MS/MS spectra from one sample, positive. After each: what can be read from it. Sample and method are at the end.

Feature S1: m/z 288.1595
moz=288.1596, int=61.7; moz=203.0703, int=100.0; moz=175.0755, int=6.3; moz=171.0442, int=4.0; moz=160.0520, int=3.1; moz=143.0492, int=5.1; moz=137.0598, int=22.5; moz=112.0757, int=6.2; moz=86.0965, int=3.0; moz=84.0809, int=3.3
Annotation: The ion is C17H22NO3+. Elutes at 8.4 min.
Peaks:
m/z 112.0757 C6H10NO+ (loss of C11H12O2)
m/z 137.0598 C8H9O2+ (loss of C9H13NO)
m/z 143.0492 C10H7O+ (loss of C7H15NO2)
m/z 171.0442 C11H7O2+ (loss of C6H15NO)
m/z 175.0755 C11H11O2+ (loss of C6H11NO)
m/z 203.0703 C12H11O3+ (loss of C5H11N)
m/z 288.1596 C17H22NO3+ precursor

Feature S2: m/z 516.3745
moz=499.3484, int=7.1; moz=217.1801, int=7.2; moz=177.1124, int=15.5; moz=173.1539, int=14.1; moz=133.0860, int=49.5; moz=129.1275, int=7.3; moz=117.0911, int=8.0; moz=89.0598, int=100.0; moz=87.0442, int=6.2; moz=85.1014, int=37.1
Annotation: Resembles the [M+NH4]+ spectrum of Polidocanol (CCCCCCCCCCCCOCCOCCOCCOCCOCCOCCOCCOCCOCCO, m/z 600.4681); the precursor differs by -C6H12. Likely C24H50O10, observed as [M+NH4]+. Reads as C6H12 fewer (shorter chain). The link is tentative. Elutes at 8.2 min.
Peaks:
m/z 85.1014 C6H13+
m/z 87.0442 C4H7O2+
m/z 89.0598 C4H9O2+
m/z 117.0911 C6H13O2+
m/z 129.1275 C8H17O+
m/z 173.1539 C10H21O2+
m/z 177.1124 C8H17O4+
m/z 217.1801 C12H25O3+
m/z 499.3484 C24H51O10+ (loss of NH3)

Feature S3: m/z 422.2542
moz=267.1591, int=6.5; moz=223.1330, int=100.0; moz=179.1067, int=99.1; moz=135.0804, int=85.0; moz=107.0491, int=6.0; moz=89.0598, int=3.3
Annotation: The ion is C23H36NO6+. Likely class: Benzene and substituted derivatives. Elutes at 8.3 min.
Peaks:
m/z 107.0491 C7H7O+
m/z 135.0804 C9H11O+
m/z 179.1067 C11H15O2+
m/z 223.1330 C13H19O3+ (loss of C10H17NO3)
m/z 267.1591 C15H23O4+ (loss of C8H13NO2)

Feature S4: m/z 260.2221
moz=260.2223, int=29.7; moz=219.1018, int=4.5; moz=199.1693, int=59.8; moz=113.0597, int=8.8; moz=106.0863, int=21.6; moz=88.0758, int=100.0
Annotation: Ion C14H30NO3+, likely [M+H]+ of C14H29NO3; structure open. Elutes at 8.4 min.
Possible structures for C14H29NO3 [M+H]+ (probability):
0.30 N,N-bis(2-hydroxyethyl)decanamide, CCCCCCCCCC(=O)N(CCO)CCO
0.09 2-(2-hydroxyethylamino)ethyl decanoate, CCCCCCCCCC(=O)OCCNCCO
0.61 none of these
Peaks:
m/z 88.0758 C4H10NO+ (loss of C10H20O2)
m/z 106.0863 C4H12NO2+ (loss of C10H18O)
m/z 113.0597 C6H9O2+ (loss of C8H21NO)
m/z 199.1693 C12H23O2+ (loss of C2H7NO)
m/z 260.2223 C14H30NO3+ precursor

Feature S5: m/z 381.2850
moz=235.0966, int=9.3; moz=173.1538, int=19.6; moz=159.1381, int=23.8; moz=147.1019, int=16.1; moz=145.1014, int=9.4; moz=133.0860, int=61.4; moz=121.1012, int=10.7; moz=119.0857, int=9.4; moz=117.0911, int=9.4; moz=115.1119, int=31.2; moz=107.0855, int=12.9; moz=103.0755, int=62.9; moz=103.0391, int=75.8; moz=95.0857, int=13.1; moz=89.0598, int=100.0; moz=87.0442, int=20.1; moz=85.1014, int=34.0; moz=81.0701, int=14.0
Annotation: Ion C19H41O7+, likely [M+H]+ of C19H40O7; structure open. Elutes at 8.2 min.
Peaks:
m/z 81.0701 C6H9+
m/z 85.1014 C6H13+
m/z 87.0442 C4H7O2+
m/z 89.0598 C4H9O2+
m/z 95.0857 C7H11+
m/z 103.0391 C4H7O3+
m/z 103.0755 C5H11O2+
m/z 107.0855 C8H11+
m/z 115.1119 C7H15O+
m/z 117.0911 C6H13O2+
m/z 119.0857 C9H11+
m/z 121.1012 C9H13+
m/z 145.1014 C11H13+
m/z 147.1019 C7H15O3+
m/z 159.1381 C9H19O2+
m/z 173.1538 C10H21O2+

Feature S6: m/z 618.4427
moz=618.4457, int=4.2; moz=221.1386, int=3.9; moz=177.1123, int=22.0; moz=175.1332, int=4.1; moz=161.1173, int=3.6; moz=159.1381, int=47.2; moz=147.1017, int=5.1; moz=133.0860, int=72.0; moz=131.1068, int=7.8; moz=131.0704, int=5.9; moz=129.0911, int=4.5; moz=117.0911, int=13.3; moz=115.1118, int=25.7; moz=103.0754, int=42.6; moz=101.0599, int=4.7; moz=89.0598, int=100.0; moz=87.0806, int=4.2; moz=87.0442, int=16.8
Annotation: Ion C29H64NO12+, likely [M+NH4]+ of C29H60O12; structure open. Elutes at 8.2 min.
Peaks:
m/z 87.0442 C4H7O2+
m/z 87.0806 C5H11O+
m/z 89.0598 C4H9O2+
m/z 101.0599 C5H9O2+
m/z 103.0754 C5H11O2+
m/z 115.1118 C7H15O+
m/z 117.0911 C6H13O2+
m/z 129.0911 C7H13O2+
m/z 131.0704 C6H11O3+
m/z 131.1068 C7H15O2+
m/z 147.1017 C7H15O3+
m/z 159.1381 C9H19O2+
m/z 175.1332 C9H19O3+
m/z 177.1123 C8H17O4+
m/z 618.4457 C29H64NO12+ precursor

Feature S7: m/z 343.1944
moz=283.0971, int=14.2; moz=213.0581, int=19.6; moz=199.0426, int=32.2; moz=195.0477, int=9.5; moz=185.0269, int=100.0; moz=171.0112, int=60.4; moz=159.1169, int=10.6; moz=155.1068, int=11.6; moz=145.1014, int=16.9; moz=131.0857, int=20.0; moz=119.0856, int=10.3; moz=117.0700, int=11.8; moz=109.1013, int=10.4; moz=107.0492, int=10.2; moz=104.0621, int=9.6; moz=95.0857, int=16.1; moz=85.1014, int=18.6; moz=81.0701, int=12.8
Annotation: Ion C18H31O4S+, likely [M+H]+ of C18H30O4S; structure open. Elutes at 8.3 min.
Possible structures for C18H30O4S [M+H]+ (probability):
0.13 O=S(=O)(O)c1ccc(CCCCCCCCCCCCO)cc1 (in silico)
0.87 none of these
Peaks:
m/z 81.0701 C6H9+
m/z 85.1014 C6H13+
m/z 95.0857 C7H11+
m/z 107.0492 C7H7O+
m/z 109.1013 C8H13+
m/z 117.0700 C9H9+
m/z 119.0856 C9H11+
m/z 131.0857 C10H11+
m/z 145.1014 C11H13+ (loss of C7H18O4S)
m/z 155.1068 C9H15O2+ (loss of C9H16O2S)
m/z 159.1169 C12H15+ (loss of C6H16O4S)
m/z 171.0112 C7H7O3S+ (loss of C11H24O)
m/z 185.0269 C8H9O3S+ (loss of C10H22O)
m/z 199.0426 C9H11O3S+ (loss of C9H20O)
m/z 213.0581 C10H13O3S+ (loss of C8H18O)

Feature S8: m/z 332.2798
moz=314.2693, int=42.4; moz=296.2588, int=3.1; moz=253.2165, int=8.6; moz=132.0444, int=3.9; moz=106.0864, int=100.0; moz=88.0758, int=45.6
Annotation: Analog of 3-hydroxytetradecanoyl threonine (CCCCCCCCCCCC(O)CC(=O)NC(C(=O)O)C(C)O); mass difference -13.9793, +H2 -O. That gives C18H37NO4 ([M+H]+). Treat the relationship as a lead only. Elutes at 8.3 min.
Peaks:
m/z 88.0758 C4H10NO+
m/z 106.0864 C4H12NO2+
m/z 296.2588 C18H34NO2+ (loss of 2 H2O)
m/z 314.2693 C18H36NO3+ (loss of H2O)

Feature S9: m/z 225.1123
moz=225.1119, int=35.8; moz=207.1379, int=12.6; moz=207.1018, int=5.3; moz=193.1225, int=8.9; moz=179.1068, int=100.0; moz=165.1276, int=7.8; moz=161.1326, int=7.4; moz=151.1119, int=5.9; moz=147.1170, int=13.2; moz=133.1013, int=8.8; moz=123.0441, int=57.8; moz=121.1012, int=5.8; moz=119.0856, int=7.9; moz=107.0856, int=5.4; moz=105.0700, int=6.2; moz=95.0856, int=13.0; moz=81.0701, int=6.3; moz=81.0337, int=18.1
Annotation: Ion C12H17O4+, likely [M+H]+ of C12H16O4; structure open. Elutes at 7.9 min.
Peaks:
m/z 81.0337 C5H5O+ (loss of C7H12O3)
m/z 81.0701 C6H9+ (loss of C6H8O4)
m/z 95.0856 C7H11+ (loss of C5H6O4)
m/z 105.0700 C8H9+ (loss of C4H8O4)
m/z 107.0856 C8H11+ (loss of C4H6O4)
m/z 119.0856 C9H11+ (loss of C3H6O4)
m/z 121.1012 C9H13+ (loss of C3H4O4)
m/z 123.0441 C7H7O2+ (loss of C5H10O2)
m/z 147.1170 C11H15+ (loss of CH2O4)
m/z 151.1119 C10H15O+ (loss of C2H2O3)
m/z 179.1068 C11H15O2+ (loss of CH2O2)
m/z 207.1018 C12H15O3+ (loss of H2O)
m/z 225.1119 C12H17O4+ precursor

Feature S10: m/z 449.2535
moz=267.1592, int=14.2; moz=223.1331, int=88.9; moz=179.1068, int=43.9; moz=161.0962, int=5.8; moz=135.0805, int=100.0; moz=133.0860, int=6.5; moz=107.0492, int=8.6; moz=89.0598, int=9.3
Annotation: Ion C25H37O7+, likely [M+H]+ of C25H36O7; structure open. Elutes at 8.4 min.
Possible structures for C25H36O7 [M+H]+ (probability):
0.14 CC(C)(c1ccc(OCCOCCO)cc1)c1ccc(OCCOCCOCCO)cc1 (in silico)
0.07 CC(C)(c1ccc(OCCOCCO)cc1)c1ccc(OCCOCCO)c(CCO)c1
0.05 CC(C)(c1ccc(OCCO)cc1)c1ccc(OCCOCCOCCOCCO)cc1 (in silico)
0.74 none of these
Peaks:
m/z 107.0492 C7H7O+
m/z 135.0805 C9H11O+
m/z 161.0962 C11H13O+
m/z 179.1068 C11H15O2+
m/z 223.1331 C13H19O3+
m/z 267.1592 C15H23O4+ (loss of C10H14O3)

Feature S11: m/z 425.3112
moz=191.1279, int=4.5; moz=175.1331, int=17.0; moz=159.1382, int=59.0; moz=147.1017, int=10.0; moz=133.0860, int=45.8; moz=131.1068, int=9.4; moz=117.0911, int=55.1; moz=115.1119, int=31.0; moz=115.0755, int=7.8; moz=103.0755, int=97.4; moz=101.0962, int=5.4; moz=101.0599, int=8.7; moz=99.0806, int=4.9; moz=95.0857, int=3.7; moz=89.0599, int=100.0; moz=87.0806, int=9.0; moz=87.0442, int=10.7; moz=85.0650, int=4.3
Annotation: Ion C21H45O8+, likely [M+H]+ of C21H44O8; structure open. Elutes at 8.0 min.
Possible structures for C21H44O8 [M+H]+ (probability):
0.07 CCCCOCCOCCOCCOCCOCCOCCOCCOC(C)C
0.06 CCCCOCCOCCOCCOCCOCCOCCOCCOCCC (in silico)
0.87 none of these
Peaks:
m/z 85.0650 C5H9O+
m/z 87.0442 C4H7O2+
m/z 87.0806 C5H11O+
m/z 89.0599 C4H9O2+
m/z 99.0806 C6H11O+
m/z 101.0599 C5H9O2+
m/z 101.0962 C6H13O+
m/z 103.0755 C5H11O2+
m/z 115.0755 C6H11O2+
m/z 115.1119 C7H15O+
m/z 117.0911 C6H13O2+
m/z 131.1068 C7H15O2+
m/z 147.1017 C7H15O3+
m/z 159.1382 C9H19O2+
m/z 175.1331 C9H19O3+
m/z 191.1279 C9H19O4+

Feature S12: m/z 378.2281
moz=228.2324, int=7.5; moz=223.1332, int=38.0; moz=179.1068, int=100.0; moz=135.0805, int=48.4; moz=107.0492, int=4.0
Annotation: The ion is C21H32NO5+. Likely class: Benzene and substituted derivatives. Elutes at 8.2 min.
Peaks:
m/z 107.0492 C7H7O+
m/z 135.0805 C9H11O+
m/z 179.1068 C11H15O2+ (loss of C10H17NO3)
m/z 223.1332 C13H19O3+ (loss of C8H13NO2)

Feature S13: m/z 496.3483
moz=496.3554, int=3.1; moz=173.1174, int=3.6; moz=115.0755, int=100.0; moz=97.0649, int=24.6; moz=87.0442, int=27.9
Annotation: Ion C24H50NO9+, likely [M+NH4]+ of C24H46O9; structure open. Elutes at 8.3 min.
Peaks:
m/z 87.0442 C4H7O2+
m/z 97.0649 C6H9O+
m/z 115.0755 C6H11O2+

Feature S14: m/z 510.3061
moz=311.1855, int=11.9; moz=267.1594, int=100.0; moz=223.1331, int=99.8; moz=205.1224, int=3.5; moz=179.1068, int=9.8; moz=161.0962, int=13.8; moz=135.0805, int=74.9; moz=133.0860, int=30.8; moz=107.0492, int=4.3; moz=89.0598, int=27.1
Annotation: Ion C27H44NO8+, likely [M+NH4]+ of C27H40O8; structure open. Elutes at 8.5 min.
Possible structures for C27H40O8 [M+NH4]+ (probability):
0.25 CC(C)(c1ccc(OCCOCCOCCO)cc1)c1ccc(OCCOCCOCCO)cc1
0.08 CC(C)(c1ccc(OCCOCCO)cc1)c1ccc(OCCOCCOCCOCCO)cc1 (in silico)
0.04 CCC(c1ccc(OCCOCCOCCO)cc1)c1ccc(OCCOCCOCCO)cc1
0.63 none of these
Peaks:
m/z 107.0492 C7H7O+
m/z 135.0805 C9H11O+
m/z 161.0962 C11H13O+
m/z 179.1068 C11H15O2+
m/z 223.1331 C13H19O3+
m/z 267.1594 C15H23O4+
m/z 311.1855 C17H27O5+ (loss of C10H17NO3)

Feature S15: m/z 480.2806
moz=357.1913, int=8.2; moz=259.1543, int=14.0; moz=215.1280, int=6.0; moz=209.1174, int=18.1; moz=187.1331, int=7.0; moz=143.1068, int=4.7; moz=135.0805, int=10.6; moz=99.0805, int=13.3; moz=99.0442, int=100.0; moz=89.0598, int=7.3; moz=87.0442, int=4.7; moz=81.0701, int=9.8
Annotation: Ion C22H42NO10+, likely [M+NH4]+ of C22H38O10; structure open. Elutes at 8.2 min.
Peaks:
m/z 81.0701 C6H9+
m/z 87.0442 C4H7O2+
m/z 89.0598 C4H9O2+
m/z 99.0442 C5H7O2+
m/z 99.0805 C6H11O+
m/z 135.0805 C9H11O+
m/z 143.1068 C8H15O2+
m/z 187.1331 C10H19O3+
m/z 209.1174 C12H17O3+
m/z 215.1280 C11H19O4+
m/z 259.1543 C13H23O5+

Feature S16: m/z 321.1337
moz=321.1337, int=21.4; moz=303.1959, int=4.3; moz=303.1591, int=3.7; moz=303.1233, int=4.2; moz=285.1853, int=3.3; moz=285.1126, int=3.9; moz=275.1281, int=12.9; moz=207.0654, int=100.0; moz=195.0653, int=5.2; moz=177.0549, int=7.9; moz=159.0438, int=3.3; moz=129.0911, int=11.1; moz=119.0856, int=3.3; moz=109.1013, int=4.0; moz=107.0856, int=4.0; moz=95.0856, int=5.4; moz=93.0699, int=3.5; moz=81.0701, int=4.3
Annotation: Formula C17H20O6, ion [M+H]+. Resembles mycophenolic acid (COc1c(C)c2c(c(O)c1CC=C(C)CCC(=O)O)C(=O)OC2) but not peak for peak; possibly an isomer. Elutes at 8.2 min.
Peaks:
m/z 81.0701 C6H9+
m/z 159.0438 C10H7O2+ (loss of C7H14O4)
m/z 177.0549 C10H9O3+ (loss of C7H12O3)
m/z 195.0653 C10H11O4+ (loss of C7H10O2)
m/z 207.0654 C11H11O4+ (loss of C6H10O2)
m/z 275.1281 C16H19O4+ (loss of CH2O2)
m/z 285.1126 C17H17O4+ (loss of 2 H2O)
m/z 303.1233 C17H19O5+ (loss of H2O)
m/z 321.1337 C17H21O6+ precursor

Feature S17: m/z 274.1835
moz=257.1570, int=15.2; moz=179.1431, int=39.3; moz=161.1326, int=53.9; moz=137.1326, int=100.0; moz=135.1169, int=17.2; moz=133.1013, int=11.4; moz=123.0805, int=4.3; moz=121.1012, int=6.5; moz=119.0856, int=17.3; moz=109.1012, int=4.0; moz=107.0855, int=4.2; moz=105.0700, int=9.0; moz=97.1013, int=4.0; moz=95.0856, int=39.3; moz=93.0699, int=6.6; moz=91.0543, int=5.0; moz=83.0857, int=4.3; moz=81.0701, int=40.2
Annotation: The ion is C14H28NO2S+. Elutes at 8.4 min.
Peaks:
m/z 81.0701 C6H9+ (loss of C8H19NO2S)
m/z 83.0857 C6H11+ (loss of C8H17NO2S)
m/z 91.0543 C7H7+ (loss of C7H21NO2S)
m/z 93.0699 C7H9+ (loss of C7H19NO2S)
m/z 95.0856 C7H11+ (loss of C7H17NO2S)
m/z 105.0700 C8H9+ (loss of C6H19NO2S)
m/z 107.0855 C8H11+ (loss of C6H17NO2S)
m/z 119.0856 C9H11+ (loss of C5H17NO2S)
m/z 121.1012 C9H13+ (loss of C5H15NO2S)
m/z 123.0805 C8H11O+ (loss of C6H17NOS)
m/z 135.1169 C10H15+ (loss of C4H13NO2S)
m/z 137.1326 C10H17+ (loss of C4H11NO2S)
m/z 161.1326 C12H17+ (loss of C2H11NO2S)
m/z 179.1431 C12H19O+ (loss of C2H9NOS)
m/z 257.1570 C14H25O2S+ (loss of NH3)

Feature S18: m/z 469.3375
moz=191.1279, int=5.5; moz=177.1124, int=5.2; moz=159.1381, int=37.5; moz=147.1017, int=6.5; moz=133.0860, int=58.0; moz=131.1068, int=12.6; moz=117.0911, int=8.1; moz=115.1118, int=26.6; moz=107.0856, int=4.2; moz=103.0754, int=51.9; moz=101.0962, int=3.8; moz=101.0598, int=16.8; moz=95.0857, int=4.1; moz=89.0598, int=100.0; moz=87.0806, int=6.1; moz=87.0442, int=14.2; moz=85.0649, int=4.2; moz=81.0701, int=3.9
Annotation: The ion is C23H49O9+. Elutes at 8.1 min.
Peaks:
m/z 85.0649 C5H9O+
m/z 87.0442 C4H7O2+
m/z 87.0806 C5H11O+
m/z 89.0598 C4H9O2+
m/z 95.0857 C7H11+
m/z 101.0598 C5H9O2+
m/z 103.0754 C5H11O2+
m/z 107.0856 C8H11+
m/z 115.1118 C7H15O+
m/z 117.0911 C6H13O2+
m/z 131.1068 C7H15O2+
m/z 147.1017 C7H15O3+
m/z 159.1381 C9H19O2+
m/z 177.1124 C8H17O4+
m/z 191.1279 C9H19O4+

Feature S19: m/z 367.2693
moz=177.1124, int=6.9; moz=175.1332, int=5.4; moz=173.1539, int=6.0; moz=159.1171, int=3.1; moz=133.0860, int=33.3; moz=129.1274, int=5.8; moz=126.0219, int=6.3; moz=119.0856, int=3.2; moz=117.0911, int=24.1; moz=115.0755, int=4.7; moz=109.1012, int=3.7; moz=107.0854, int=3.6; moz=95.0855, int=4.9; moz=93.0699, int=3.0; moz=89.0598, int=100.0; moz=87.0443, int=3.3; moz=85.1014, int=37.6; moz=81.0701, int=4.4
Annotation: Ion C18H39O7+, likely [M+H]+ of C18H38O7; structure open. Elutes at 8.0 min.
Possible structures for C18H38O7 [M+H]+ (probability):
0.09 CCC(C)CCOCCOCCOCCOCCOCCOCCO
0.08 CCCCCCOCCOCCOCCOCCOCCOCCO
0.83 none of these
Peaks:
m/z 81.0701 C6H9+
m/z 85.1014 C6H13+
m/z 89.0598 C4H9O2+
m/z 95.0855 C7H11+
m/z 115.0755 C6H11O2+
m/z 117.0911 C6H13O2+
m/z 129.1274 C8H17O+
m/z 173.1539 C10H21O2+ (loss of C8H18O5)
m/z 175.1332 C9H19O3+ (loss of C9H20O4)
m/z 177.1124 C8H17O4+ (loss of C10H22O3)

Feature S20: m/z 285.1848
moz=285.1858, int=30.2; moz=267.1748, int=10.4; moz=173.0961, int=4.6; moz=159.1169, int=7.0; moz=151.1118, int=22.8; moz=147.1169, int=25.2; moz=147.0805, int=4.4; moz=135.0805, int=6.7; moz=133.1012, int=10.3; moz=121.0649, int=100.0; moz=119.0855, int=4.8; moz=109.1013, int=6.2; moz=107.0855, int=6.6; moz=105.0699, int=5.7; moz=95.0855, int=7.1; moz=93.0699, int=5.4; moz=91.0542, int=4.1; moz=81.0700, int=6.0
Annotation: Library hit: Androsta-1,4-Dien-3,17-Dione; C19H24O2; [M+H]+; C12(C)C=CC(=O)C=C1CCC1C2CCC2(C)C(=O)CCC12. Elutes at 8.4 min.
Peaks:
m/z 81.0700 C6H9+
m/z 91.0542 C7H7+ (loss of C12H18O2)
m/z 93.0699 C7H9+ (loss of C12H16O2)
m/z 95.0855 C7H11+ (loss of C12H14O2)
m/z 105.0699 C8H9+ (loss of C11H16O2)
m/z 107.0855 C8H11+ (loss of C11H14O2)
m/z 109.1013 C8H13+ (loss of C11H12O2)
m/z 121.0649 C8H9O+ (loss of C11H16O)
m/z 135.0805 C9H11O+ (loss of C10H14O)
m/z 147.0805 C10H11O+ (loss of C9H14O)
m/z 147.1169 C11H15+ (loss of C8H10O2)
m/z 151.1118 C10H15O+ (loss of C9H10O)
m/z 159.1169 C12H15+ (loss of C7H10O2)
m/z 173.0961 C12H13O+ (loss of C7H12O)
m/z 267.1748 C19H23O+ (loss of H2O)
m/z 285.1858 C19H25O2+ precursor

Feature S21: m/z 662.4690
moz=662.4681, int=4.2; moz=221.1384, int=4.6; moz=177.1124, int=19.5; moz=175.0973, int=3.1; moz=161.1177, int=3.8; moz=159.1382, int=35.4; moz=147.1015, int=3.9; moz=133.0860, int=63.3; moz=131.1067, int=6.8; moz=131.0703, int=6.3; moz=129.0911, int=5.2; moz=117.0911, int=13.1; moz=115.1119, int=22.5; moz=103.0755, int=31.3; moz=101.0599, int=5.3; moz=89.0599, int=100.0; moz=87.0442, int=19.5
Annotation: Ion C31H68NO13+, likely [M+NH4]+ of C31H64O13; structure open. Elutes at 8.2 min.
Peaks:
m/z 87.0442 C4H7O2+
m/z 89.0599 C4H9O2+
m/z 101.0599 C5H9O2+
m/z 103.0755 C5H11O2+
m/z 115.1119 C7H15O+
m/z 117.0911 C6H13O2+
m/z 129.0911 C7H13O2+
m/z 131.0703 C6H11O3+
m/z 131.1067 C7H15O2+
m/z 159.1382 C9H19O2+
m/z 177.1124 C8H17O4+
m/z 221.1384 C10H21O5+
m/z 662.4681 C31H68NO13+ precursor

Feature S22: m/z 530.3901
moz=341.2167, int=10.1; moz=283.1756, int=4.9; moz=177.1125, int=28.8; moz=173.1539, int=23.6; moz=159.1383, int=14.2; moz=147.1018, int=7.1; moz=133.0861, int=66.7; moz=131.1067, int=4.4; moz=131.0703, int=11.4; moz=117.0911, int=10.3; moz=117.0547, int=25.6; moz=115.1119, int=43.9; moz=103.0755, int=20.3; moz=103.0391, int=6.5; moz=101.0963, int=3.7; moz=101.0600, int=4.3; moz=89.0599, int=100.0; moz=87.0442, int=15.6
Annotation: Ion C25H56NO10+, likely [M+NH4]+ of C25H52O10; structure open. Elutes at 8.3 min.
Peaks:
m/z 87.0442 C4H7O2+
m/z 89.0599 C4H9O2+
m/z 101.0600 C5H9O2+
m/z 103.0391 C4H7O3+
m/z 103.0755 C5H11O2+
m/z 115.1119 C7H15O+
m/z 117.0547 C5H9O3+
m/z 117.0911 C6H13O2+
m/z 131.0703 C6H11O3+
m/z 131.1067 C7H15O2+
m/z 147.1018 C7H15O3+
m/z 159.1383 C9H19O2+
m/z 173.1539 C10H21O2+
m/z 177.1125 C8H17O4+
m/z 283.1756 C12H27O7+
m/z 341.2167 C15H33O8+ (loss of C10H23NO2)

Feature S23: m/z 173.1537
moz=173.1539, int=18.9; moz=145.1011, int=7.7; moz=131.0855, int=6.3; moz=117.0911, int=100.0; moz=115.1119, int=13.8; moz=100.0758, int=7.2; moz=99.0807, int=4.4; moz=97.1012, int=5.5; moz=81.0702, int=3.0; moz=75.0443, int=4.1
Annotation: Ion C10H21O2+, likely [M+H]+ of C10H20O2; structure open. Elutes at 8.0 min.
Peaks:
m/z 75.0443 C3H7O2+ (loss of C7H14)
m/z 97.1012 C7H13+ (loss of C3H8O2)
m/z 99.0807 C6H11O+ (loss of C4H10O)
m/z 115.1119 C7H15O+ (loss of C3H6O)
m/z 117.0911 C6H13O2+ (loss of C4H8)
m/z 173.1539 C10H21O2+ precursor

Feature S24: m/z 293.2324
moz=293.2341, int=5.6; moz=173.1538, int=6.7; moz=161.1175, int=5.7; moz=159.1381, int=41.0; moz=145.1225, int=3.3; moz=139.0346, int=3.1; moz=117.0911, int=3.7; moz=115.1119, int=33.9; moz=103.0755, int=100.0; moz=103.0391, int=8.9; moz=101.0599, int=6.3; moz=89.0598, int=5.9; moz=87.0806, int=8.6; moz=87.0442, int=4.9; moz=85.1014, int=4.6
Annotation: Ion C15H33O5+, likely [M+H]+ of C15H32O5; structure open. Elutes at 8.0 min.
Peaks:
m/z 85.1014 C6H13+
m/z 87.0442 C4H7O2+
m/z 87.0806 C5H11O+
m/z 89.0598 C4H9O2+
m/z 101.0599 C5H9O2+ (loss of C10H24O3)
m/z 103.0391 C4H7O3+ (loss of C11H26O2)
m/z 103.0755 C5H11O2+ (loss of C10H22O3)
m/z 115.1119 C7H15O+ (loss of C8H18O4)
m/z 159.1381 C9H19O2+ (loss of C6H14O3)
m/z 161.1175 C8H17O3+ (loss of C7H16O2)
m/z 173.1538 C10H21O2+ (loss of C5H12O3)
m/z 293.2341 C15H33O5+ precursor

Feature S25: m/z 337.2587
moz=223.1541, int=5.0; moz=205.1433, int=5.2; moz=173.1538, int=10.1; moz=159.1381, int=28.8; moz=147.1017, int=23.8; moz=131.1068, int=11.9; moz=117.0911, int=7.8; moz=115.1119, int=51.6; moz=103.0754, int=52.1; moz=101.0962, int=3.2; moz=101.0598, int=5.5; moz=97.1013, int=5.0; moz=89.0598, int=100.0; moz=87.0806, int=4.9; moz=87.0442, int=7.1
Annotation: Ion C17H37O6+, likely [M+H]+ of C17H36O6; structure open. Elutes at 8.0 min.
Peaks:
m/z 87.0442 C4H7O2+
m/z 87.0806 C5H11O+
m/z 89.0598 C4H9O2+
m/z 97.1013 C7H13+
m/z 101.0598 C5H9O2+
m/z 103.0754 C5H11O2+
m/z 115.1119 C7H15O+
m/z 117.0911 C6H13O2+
m/z 131.1068 C7H15O2+
m/z 147.1017 C7H15O3+ (loss of C10H22O3)
m/z 159.1381 C9H19O2+ (loss of C8H18O4)
m/z 173.1538 C10H21O2+ (loss of C7H16O4)
m/z 205.1433 C10H21O4+ (loss of C7H16O2)
m/z 223.1541 C10H23O5+ (loss of C7H14O)

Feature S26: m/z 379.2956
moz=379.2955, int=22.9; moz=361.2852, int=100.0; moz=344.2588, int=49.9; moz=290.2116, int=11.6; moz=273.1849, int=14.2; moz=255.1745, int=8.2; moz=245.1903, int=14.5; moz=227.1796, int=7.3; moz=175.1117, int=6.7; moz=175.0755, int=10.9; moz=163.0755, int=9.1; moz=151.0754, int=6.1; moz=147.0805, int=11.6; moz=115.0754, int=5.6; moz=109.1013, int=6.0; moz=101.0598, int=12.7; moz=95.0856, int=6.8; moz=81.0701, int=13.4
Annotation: Ion C22H39N2O3+, likely [M+H]+ of C22H38N2O3; structure open. Elutes at 8.4 min.
Peaks:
m/z 81.0701 C6H9+
m/z 95.0856 C7H11+
m/z 101.0598 C5H9O2+
m/z 109.1013 C8H13+
m/z 115.0754 C6H11O2+
m/z 147.0805 C10H11O+
m/z 151.0754 C9H11O2+
m/z 163.0755 C10H11O2+
m/z 175.0755 C11H11O2+
m/z 175.1117 C12H15O+
m/z 245.1903 C17H25O+ (loss of C5H14N2O2)
m/z 290.2116 C18H28NO2+ (loss of C4H11NO)
m/z 344.2588 C22H34NO2+ (loss of H2O + NH3)
m/z 361.2852 C22H37N2O2+ (loss of H2O)
m/z 379.2955 C22H39N2O3+ precursor

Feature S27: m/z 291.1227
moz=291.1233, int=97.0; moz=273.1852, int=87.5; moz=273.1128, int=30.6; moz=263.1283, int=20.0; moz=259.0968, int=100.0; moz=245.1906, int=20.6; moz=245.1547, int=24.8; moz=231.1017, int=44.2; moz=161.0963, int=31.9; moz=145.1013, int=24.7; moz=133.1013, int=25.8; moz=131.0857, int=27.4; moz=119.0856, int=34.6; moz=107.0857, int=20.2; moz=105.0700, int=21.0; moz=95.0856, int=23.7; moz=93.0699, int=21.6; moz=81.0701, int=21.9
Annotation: The ion is C16H19O5+. Elutes at 7.8 min.
Peaks:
m/z 81.0701 C6H9+
m/z 93.0699 C7H9+ (loss of C9H10O5)
m/z 95.0856 C7H11+ (loss of C9H8O5)
m/z 105.0700 C8H9+ (loss of C8H10O5)
m/z 107.0857 C8H11+ (loss of C8H8O5)
m/z 119.0856 C9H11+ (loss of C7H8O5)
m/z 131.0857 C10H11+ (loss of C6H8O5)
m/z 145.1013 C11H13+ (loss of C5H6O5)
m/z 161.0963 C11H13O+ (loss of C5H6O4)
m/z 231.1017 C14H15O3+ (loss of C2H4O2)
m/z 259.0968 C15H15O4+ (loss of CH4O)
m/z 263.1283 C15H19O4+ (loss of CO)
m/z 273.1128 C16H17O4+ (loss of H2O)
m/z 291.1233 C16H19O5+ precursor

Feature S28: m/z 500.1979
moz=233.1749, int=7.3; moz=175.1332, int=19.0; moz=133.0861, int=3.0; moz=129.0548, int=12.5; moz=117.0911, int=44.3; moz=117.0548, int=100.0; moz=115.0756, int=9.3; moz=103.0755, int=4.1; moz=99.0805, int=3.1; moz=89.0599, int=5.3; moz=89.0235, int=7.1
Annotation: Ion formula probably C19H34NO14+. Elutes at 8.3 min.
Peaks:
m/z 89.0235 C3H5O3+
m/z 89.0599 C4H9O2+
m/z 103.0755 C5H11O2+
m/z 115.0756 C6H11O2+
m/z 117.0548 C5H9O3+
m/z 117.0911 C6H13O2+
m/z 129.0548 C6H9O3+
m/z 175.1332 C9H19O3+
m/z 233.1749 C12H25O4+

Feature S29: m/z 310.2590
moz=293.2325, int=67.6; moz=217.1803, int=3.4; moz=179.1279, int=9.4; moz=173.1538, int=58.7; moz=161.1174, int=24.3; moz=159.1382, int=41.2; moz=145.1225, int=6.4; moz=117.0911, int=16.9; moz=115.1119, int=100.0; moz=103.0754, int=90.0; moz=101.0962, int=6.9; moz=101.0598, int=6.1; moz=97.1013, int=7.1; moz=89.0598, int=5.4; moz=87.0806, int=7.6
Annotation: Ion C15H36NO5+, likely [M+NH4]+ of C15H32O5; structure open. Elutes at 8.0 min.
Possible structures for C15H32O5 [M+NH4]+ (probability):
0.07 CCCCOCCCOCCCOCCOCCCO (in silico)
0.04 CCCCOCCCOCCCOCCOCCOC (in silico)
0.89 none of these
Peaks:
m/z 87.0806 C5H11O+
m/z 89.0598 C4H9O2+
m/z 97.1013 C7H13+
m/z 101.0598 C5H9O2+
m/z 101.0962 C6H13O+
m/z 103.0754 C5H11O2+
m/z 115.1119 C7H15O+ (loss of C8H21NO4)
m/z 117.0911 C6H13O2+ (loss of C9H23NO3)
m/z 145.1225 C8H17O2+ (loss of C7H19NO3)
m/z 159.1382 C9H19O2+ (loss of C6H17NO3)
m/z 161.1174 C8H17O3+ (loss of C7H19NO2)
m/z 179.1279 C8H19O4+ (loss of C7H17NO)
m/z 293.2325 C15H33O5+ (loss of NH3)

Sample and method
Source given for the study: environmental samples
Acquired on: Q Exactive
Material: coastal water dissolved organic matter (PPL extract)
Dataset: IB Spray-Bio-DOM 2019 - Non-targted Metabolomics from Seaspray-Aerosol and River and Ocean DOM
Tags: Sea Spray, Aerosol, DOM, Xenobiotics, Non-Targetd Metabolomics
